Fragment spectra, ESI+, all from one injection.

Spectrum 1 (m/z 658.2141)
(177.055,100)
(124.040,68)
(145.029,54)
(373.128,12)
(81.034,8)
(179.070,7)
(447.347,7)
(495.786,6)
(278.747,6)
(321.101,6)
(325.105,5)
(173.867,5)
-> The ion is C32H36NO14+. Class: Prenol lipids. (p = 0.97). Observed at 1.2 min.
Fragment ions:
  373.128: C20H21O7+
  179.070: C10H11O3+
  177.055: C10H9O3+
  145.029: C9H5O2+
  124.040: C6H6NO2+
  81.034: C5H5O+

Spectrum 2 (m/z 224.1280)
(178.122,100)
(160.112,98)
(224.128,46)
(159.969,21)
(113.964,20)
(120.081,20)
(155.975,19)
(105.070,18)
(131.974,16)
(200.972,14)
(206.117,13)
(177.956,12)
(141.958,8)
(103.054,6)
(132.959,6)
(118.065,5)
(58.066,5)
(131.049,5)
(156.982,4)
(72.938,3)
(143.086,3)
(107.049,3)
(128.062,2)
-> Level 3: C12H17NO3 | [M+H]+ | CC(O)CNC(Cc1ccccc1)C(=O)O or isomer. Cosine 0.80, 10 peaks. Observed at 0.7 min.
Fragment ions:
  224.128: precursor
  206.117: C12H16NO2+ (loss of H2O)
  178.122: C11H16NO+ (loss of CH2O2)
  160.112: C11H14N+ (loss of CH2O2 + H2O)
  143.086: C11H11+ (loss of CH7NO3)
  131.049: C9H7O+ (loss of C3H11NO2)
  120.081: C8H10N+
  118.065: C8H8N+
  107.049: C7H7O+
  105.070: C8H9+
  103.054: C8H7+

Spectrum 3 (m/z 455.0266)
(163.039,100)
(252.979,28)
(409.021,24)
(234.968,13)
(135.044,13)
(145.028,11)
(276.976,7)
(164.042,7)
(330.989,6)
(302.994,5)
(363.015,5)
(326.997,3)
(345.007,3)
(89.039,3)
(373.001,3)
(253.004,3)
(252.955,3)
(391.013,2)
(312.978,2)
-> Unassigned. Observed at 0.7 min.

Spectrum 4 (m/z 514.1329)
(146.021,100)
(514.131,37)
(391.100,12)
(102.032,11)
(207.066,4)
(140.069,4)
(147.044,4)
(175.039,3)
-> Likely formula C23H25NO11 ([M+Na]+, ion C23H25NNaO11+). Class: Cinnamic acids and derivatives. Another ion of the same compound would help confirm this. (p = 0.91). Observed at 1.1 min.
Fragment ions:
  514.131: precursor
  391.100: C17H20NaO9+
  146.021: C6H5NNaO2+
  102.032: C5H5NNa+

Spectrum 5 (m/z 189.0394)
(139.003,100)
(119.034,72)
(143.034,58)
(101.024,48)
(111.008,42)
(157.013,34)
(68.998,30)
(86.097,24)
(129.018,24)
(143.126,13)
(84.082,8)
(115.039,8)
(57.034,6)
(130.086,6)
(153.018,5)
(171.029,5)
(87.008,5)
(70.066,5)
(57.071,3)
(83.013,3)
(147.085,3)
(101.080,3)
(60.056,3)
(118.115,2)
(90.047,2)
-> Formula only (level 4): C7H8O6, [M+H]+. Observed at 0.5 min.
Fragment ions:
  171.029: C7H7O5+ (loss of H2O)
  157.013: C6H5O5+ (loss of CH4O)
  153.018: C7H5O4+ (loss of 2 H2O)
  143.034: C6H7O4+ (loss of CH2O2)
  129.018: C5H5O4+ (loss of C2H4O2)
  119.034: C4H7O4+ (loss of C3H2O2)
  115.039: C5H7O3+ (loss of C2H2O3)
  111.008: C5H3O3+ (loss of C2H6O3)
  101.024: C4H5O3+ (loss of C3H4O3)
  87.008: C3H3O3+
  68.998: C3HO2+
  57.034: C3H5O+

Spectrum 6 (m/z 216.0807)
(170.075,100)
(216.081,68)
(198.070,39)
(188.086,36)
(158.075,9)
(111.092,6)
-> Likely formula C8H13N3O2S ([M+H]+, ion C8H14N3O2S+). Class: Thioethers. (p = 0.98). Observed at 1.3 min.
Structure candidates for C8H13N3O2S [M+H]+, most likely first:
  2-[(5-tert-butyl-1H-1,2,4-triazol-3-yl)sulfanyl]acetic acid, CC(C)(C)c1nc(SCC(=O)O)n[nH]1 45%
  2-[(5-butyl-1H-1,2,4-triazol-3-yl)sulfanyl]acetic acid, CCCCc1nc(SCC(=O)O)n[nH]1 16%
  CC(C)Cc1nc(SCC(=O)O)n[nH]1 12%
  other 27%
Fragment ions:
  216.081: precursor
  198.070: C8H12N3OS+ (loss of H2O)
  188.086: C7H14N3OS+ (loss of CO)
  170.075: C7H12N3S+ (loss of CH2O2)
  158.075: C6H12N3S+ (loss of C2H2O2)
  111.092: C6H11N2+

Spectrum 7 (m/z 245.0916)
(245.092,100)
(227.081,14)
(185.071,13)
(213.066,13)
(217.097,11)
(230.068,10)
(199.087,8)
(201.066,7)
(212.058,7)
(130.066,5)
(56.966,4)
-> The ion is C13H13N2O3+. (p = 0.95). Observed at 0.8 min.
Structure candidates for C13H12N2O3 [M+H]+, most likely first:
  COC1=C(C)C(=O)c2c(cc3n2CC2NC32)C1=O 26%
  O=C1C(N2CC2)=CC(=O)c2c1[nH]c1c2CCC1O 4%
  other 70%
Fragment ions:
  245.092: precursor
  230.068: C12H10N2O3+•
  227.081: C13H11N2O2+ (loss of H2O)
  217.097: C12H13N2O2+ (loss of CO)
  213.066: C12H9N2O2+ (loss of CH4O)
  212.058: C12H8N2O2+•
  201.066: C11H9N2O2+ (loss of C2H4O)
  199.087: C12H11N2O+ (loss of CH2O2)
  185.071: C11H9N2O+ (loss of C2H4O2)
  130.066: C9H8N+

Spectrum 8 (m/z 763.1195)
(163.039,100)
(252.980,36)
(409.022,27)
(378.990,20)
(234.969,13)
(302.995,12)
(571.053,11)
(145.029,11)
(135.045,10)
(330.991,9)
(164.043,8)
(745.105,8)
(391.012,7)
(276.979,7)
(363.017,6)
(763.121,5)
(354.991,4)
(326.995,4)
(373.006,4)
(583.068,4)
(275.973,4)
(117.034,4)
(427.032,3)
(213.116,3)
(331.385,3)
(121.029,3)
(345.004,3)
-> No annotation. Observed at 0.9 min.

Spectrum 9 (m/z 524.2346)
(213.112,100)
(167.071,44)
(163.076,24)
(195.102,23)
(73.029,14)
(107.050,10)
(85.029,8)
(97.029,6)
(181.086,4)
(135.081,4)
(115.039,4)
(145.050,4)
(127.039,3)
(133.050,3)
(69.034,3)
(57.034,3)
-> Likely formula C22H34O13 ([M+NH4]+, ion C22H38NO13+). Class: Organooxygen compounds. (p = 1.00). Observed at 1.1 min.
Structure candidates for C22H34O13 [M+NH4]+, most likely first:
  COc1cc(CCCO)cc(OC)c1OC1OC(COC2OCC(O)C(O)C2O)C(O)C(O)C1O (in silico) 14%
  other 86%
Fragment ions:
  213.112: C11H17O4+
  195.102: C11H15O3+
  181.086: C10H13O3+
  167.071: C9H11O3+
  163.076: C10H11O2+
  135.081: C9H11O+
  107.050: C7H7O+
  97.029: C5H5O2+
  85.029: C4H5O2+
  73.029: C3H5O2+

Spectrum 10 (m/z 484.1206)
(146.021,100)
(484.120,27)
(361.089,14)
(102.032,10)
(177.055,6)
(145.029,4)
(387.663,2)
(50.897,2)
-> Likely formula C22H23NO10 ([M+Na]+, ion C22H23NNaO10+). Class: Cinnamic acids and derivatives. (p = 0.91). Observed at 1.1 min.
Fragment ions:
  484.120: precursor
  361.089: C16H18NaO8+
  177.055: C10H9O3+
  146.021: C6H5NNaO2+
  102.032: C5H5NNa+

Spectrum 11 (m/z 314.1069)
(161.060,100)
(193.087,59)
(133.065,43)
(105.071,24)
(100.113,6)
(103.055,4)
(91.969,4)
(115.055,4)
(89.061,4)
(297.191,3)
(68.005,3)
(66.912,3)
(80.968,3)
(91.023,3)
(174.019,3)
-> The ion is C14H20NO5S+. (p = 0.99). Observed at 1.1 min.
Fragment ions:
  193.087: C11H13O3+
  161.060: C10H9O2+
  133.065: C9H9O+
  105.071: C8H9+
  103.055: C8H7+
  100.113: C6H14N+

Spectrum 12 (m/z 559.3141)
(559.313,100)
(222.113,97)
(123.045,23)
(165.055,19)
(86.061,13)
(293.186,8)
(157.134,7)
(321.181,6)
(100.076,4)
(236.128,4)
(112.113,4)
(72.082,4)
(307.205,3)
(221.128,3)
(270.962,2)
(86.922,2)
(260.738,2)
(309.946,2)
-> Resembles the [M+H]+ spectrum of Kukoamine B (NCCCN(CCCCNCCCNC(=O)CCc1ccc(O)c(O)c1)C(=O)CCc1ccc(O)c(O)c1, m/z 531.3177); the precursor differs by +CO. 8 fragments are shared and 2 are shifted. So [M+H]+ of C29H42N4O7. The formula is firmer than the structure. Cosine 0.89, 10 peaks. Observed at 1.1 min.
Fragment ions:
  559.313: precursor
  321.181: C17H25N2O4+
  293.186: C16H25N2O3+
  222.113: C12H16NO3+
  221.128: C12H17N2O2+
  165.055: C9H9O3+
  157.134: C8H17N2O+
  123.045: C7H7O2+
  112.113: C7H14N+
  100.076: C5H10NO+
  86.061: C4H8NO+
  72.082: C4H10N+

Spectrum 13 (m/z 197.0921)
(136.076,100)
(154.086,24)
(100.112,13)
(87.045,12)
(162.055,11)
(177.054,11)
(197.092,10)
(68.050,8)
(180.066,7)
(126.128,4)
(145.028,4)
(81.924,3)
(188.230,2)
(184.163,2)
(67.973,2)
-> Likely formula C9H12N2O3 ([M+H]+, ion C9H13N2O3+). (p = 0.90). Observed at 0.7 min.
Structure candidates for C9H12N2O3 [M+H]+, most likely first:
  NC(=O)c1ccn(CCCC(=O)O)c1 (in silico) 10%
  NC(=O)c1cccn1CCCC(=O)O (in silico) 4%
  other 86%
Fragment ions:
  197.092: precursor
  180.066: C9H10NO3+ (loss of NH3)
  162.055: C9H8NO2+ (loss of H2O + NH3)
  154.086: C8H12NO2+ (loss of HNCO)
  136.076: C8H10NO+ (loss of CH3NO2)
  87.045: C4H7O2+
  68.050: C4H6N+

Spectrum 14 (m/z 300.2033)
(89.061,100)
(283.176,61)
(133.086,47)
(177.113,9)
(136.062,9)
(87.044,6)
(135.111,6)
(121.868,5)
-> Best structure, with high confidence: Hexaethylene glycol, OCCOCCOCCOCCOCCOCCO (C12H26O7, [M+NH4]+). Class: Organooxygen compounds. (p = 0.93). Observed at 0.9 min.
Structure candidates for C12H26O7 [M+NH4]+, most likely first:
  Hexaethylene glycol, OCCOCCOCCOCCOCCOCCO 93%
  other 7%
Fragment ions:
  283.176: C12H27O7+ (loss of NH3)
  133.086: C6H13O3+ from *CCOCCOCCO
  89.061: C4H9O2+ from *CCOCCO
  87.044: C4H7O2+

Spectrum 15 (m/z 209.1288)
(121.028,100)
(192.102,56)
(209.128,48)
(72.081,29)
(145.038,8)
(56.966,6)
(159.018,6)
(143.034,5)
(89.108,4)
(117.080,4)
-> The ion is C11H17N2O2+. Class: Benzene and substituted derivatives. (p = 1.00). Observed at 0.5 min.
Fragment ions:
  209.128: precursor
  192.102: C11H14NO2+ (loss of NH3)
  121.028: C7H5O2+ (loss of C4H12N2)
  89.108: C4H13N2+
  72.081: C4H10N+

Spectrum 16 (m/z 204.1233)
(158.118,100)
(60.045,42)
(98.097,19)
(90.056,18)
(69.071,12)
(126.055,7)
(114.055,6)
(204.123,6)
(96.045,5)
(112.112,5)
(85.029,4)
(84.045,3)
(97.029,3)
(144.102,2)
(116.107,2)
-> The ion is C9H18NO4+. Class: Carboxylic acids and derivatives. (p = 1.00). Observed at 0.5 min.
Fragment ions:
  204.123: precursor
  158.118: C8H16NO2+ (loss of CH2O2)
  126.055: C6H8NO2+ (loss of C3H10O2)
  114.055: C5H8NO2+ (loss of C4H10O2)
  112.112: C7H14N+ (loss of C2H4O4)
  98.097: C6H12N+
  96.045: C5H6NO+
  90.056: C3H8NO2+
  85.029: C4H5O2+
  69.071: C5H9+
  60.045: C2H6NO+

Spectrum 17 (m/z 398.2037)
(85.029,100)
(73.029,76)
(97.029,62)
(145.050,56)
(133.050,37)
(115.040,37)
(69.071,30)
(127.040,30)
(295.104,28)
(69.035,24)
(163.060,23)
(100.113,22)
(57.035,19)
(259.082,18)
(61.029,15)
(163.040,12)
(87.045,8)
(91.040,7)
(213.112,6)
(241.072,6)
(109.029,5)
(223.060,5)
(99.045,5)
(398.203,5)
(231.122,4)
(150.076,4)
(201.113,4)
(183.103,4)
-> The ion is C16H32NO10+. Class: Fatty Acyls. (p = 1.00). Observed at 1.0 min.
Fragment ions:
  398.203: precursor
  295.104: C11H19O9+
  231.122: C11H19O5+
  213.112: C11H17O4+
  201.113: C10H17O4+
  183.103: C10H15O3+
  163.060: C6H11O5+
  163.040: C9H7O3+
  150.076: C5H12NO4+
  145.050: C6H9O4+
  133.050: C5H9O4+
  127.040: C6H7O3+
  115.040: C5H7O3+
  109.029: C6H5O2+
  99.045: C5H7O2+
  97.029: C5H5O2+
  91.040: C3H7O3+
  87.045: C4H7O2+
  85.029: C4H5O2+
  73.029: C3H5O2+
  69.071: C5H9+
  69.035: C4H5O+
  61.029: C2H5O2+
  57.035: C3H5O+

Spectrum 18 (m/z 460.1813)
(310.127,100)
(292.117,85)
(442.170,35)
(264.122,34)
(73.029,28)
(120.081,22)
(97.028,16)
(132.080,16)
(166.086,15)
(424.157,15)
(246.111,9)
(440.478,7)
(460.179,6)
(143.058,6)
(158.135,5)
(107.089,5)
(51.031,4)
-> The ion is C20H30NO11+. (p = 0.99). Observed at 0.6 min.
Fragment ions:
  460.179: precursor
  442.170: C20H28NO10+ (loss of H2O)
  310.127: C15H20NO6+
  264.122: C14H18NO4+
  166.086: C9H12NO2+
  132.080: C9H10N+
  120.081: C8H10N+
  97.028: C5H5O2+
  73.029: C3H5O2+

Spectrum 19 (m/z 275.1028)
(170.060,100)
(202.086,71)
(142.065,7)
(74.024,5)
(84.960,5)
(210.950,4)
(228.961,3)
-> Likely formula C14H14N2O4 ([M+H]+, ion C14H15N2O4+). Class: Harmala alkaloids. (p = 0.98). Observed at 1.3 min.
Structure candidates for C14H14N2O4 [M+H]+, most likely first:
  COC(=O)C1NC(C(=O)O)Cc2c1[nH]c1ccccc21 (in silico) 19%
  other 81%
Fragment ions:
  202.086: C12H12NO2+ (loss of C2H3NO2)
  170.060: C11H8NO+
  142.065: C10H8N+
  74.024: C2H4NO2+

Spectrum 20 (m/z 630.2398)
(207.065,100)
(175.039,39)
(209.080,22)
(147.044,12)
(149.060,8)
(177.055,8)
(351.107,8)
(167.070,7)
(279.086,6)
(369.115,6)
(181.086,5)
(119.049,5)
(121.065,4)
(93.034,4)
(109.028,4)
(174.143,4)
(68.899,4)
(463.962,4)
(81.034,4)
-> Likely formula C28H36O15 ([M+NH4]+, ion C28H40NO15+). (p = 0.96). Observed at 1.4 min.
Structure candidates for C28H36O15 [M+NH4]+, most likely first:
  COc1cc(C=CC(=O)OCC2OC(OC3OC=CC4(O)C(O)CC(C)(OC(C)=O)C34)C(O)C(O)C2O)cc(OC)c1O 10%
  other 90%
Fragment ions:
  351.107: C17H19O8+
  279.086: C14H15O6+
  207.065: C11H11O4+
  181.086: C10H13O3+
  177.055: C10H9O3+
  175.039: C10H7O3+
  167.070: C9H11O3+
  149.060: C9H9O2+
  147.044: C9H7O2+
  121.065: C8H9O+
  119.049: C8H7O+
  109.028: C6H5O2+
  93.034: C6H5O+

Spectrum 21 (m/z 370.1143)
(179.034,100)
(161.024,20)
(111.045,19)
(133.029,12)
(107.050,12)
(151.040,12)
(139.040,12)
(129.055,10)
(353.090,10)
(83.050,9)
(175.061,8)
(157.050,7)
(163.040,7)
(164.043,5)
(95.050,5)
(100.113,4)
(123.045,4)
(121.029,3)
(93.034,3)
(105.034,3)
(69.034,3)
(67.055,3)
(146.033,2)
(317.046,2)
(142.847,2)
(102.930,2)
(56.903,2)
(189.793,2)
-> Likely formula C16H16O9 ([M+NH4]+, ion C16H20NO9+). (p = 0.99). Observed at 1.1 min.
Structure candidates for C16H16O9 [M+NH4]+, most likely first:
  Chlorogenoquinone (Not validated), O=C(C=CC1=CC(=O)C(=O)C=C1)OC1CC(O)(C(=O)O)CC(O)C1O 18%
  other 82%
Fragment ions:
  179.034: C9H7O4+
  175.061: C7H11O5+
  163.040: C9H7O3+
  161.024: C9H5O3+
  157.050: C7H9O4+
  151.040: C8H7O3+
  139.040: C7H7O3+
  133.029: C8H5O2+
  129.055: C6H9O3+
  111.045: C6H7O2+
  107.050: C7H7O+
  95.050: C6H7O+
  83.050: C5H7O+

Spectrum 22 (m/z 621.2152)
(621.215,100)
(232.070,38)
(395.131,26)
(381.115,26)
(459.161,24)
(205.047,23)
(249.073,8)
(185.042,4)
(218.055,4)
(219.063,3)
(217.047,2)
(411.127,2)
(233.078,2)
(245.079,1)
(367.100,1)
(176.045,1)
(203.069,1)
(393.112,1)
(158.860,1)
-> Likely formula C28H38O14 ([M+Na]+, ion C28H38NaO14+). Class: Lignan glycosides. (p = 0.98). Observed at 1.3 min.
Structure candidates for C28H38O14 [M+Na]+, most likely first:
  COc1cc(C=CCO)cc(OC)c1OC(CO)C(O)c1cc(OC)c(OC2OC(CO)C(O)C(O)C2O)c(OC)c1 44%
  COc1cc(C(O)C(COC2OC(CO)C(O)C(O)C2O)Oc2c(OC)cc(CC=CO)cc2OC)cc(OC)c1O 4%
  COc1cc(OC(CO)C(O)c2cc(OC)c(OC3OC(CO)C(O)C(O)C3O)c(OC)c2)c(OC)cc1C=CCO 4%
  other 48%
Fragment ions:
  621.215: precursor
  459.161: C22H28NaO9+
  411.127: C17H24NaO10+
  395.131: C17H24NaO9+
  381.115: C16H22NaO9+
  249.073: C11H14NaO5+
  233.078: C11H14NaO4+
  232.070: C11H13NaO4+•
  219.063: C10H12NaO4+
  217.047: C10H10NaO4+
  205.047: C9H10NaO4+
  185.042: C6H10NaO5+

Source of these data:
Species: Solanum tuberosum
Instrument: Orbitrap
Study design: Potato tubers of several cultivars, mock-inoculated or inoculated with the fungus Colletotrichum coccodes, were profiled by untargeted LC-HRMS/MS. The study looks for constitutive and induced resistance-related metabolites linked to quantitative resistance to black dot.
Sample metadata: material: tuber skin (periderm); extract: methanol with 1% acetic acid
Keywords: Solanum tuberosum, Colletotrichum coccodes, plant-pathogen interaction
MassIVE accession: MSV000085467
